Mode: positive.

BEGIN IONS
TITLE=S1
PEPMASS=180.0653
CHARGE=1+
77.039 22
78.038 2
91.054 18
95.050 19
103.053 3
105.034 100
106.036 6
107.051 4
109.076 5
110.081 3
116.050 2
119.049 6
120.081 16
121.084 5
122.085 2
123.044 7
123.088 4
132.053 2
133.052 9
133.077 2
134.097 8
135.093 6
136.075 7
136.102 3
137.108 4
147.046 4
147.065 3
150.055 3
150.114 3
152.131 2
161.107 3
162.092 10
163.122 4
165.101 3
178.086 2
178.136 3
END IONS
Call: Fragment formulas: 105.034 C7H5O+, 95.050 C6H7O+, 91.054 C7H7+, 77.039 C6H5+. C9H10NO3+; most likely C9H9NO3 as [M+H]+. No structure assigned. Class: Benzene and substituted derivatives. Estimated probability 0.93. Retention 0.2 min.
Candidates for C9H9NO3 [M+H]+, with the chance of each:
28% Hippuric acid, O=C(O)CNC(=O)c1ccccc1
4% O=C(O)CNC=C1C=CC=CC1=O
68% something else

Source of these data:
Sample origin: Mus musculus
Mass spectrometer: maXis
Preparation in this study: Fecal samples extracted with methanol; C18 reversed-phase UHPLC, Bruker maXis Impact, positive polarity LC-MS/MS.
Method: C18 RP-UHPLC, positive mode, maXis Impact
Extract: methanol
Material: feces
Project: SEED Mouse Fecal
Accession: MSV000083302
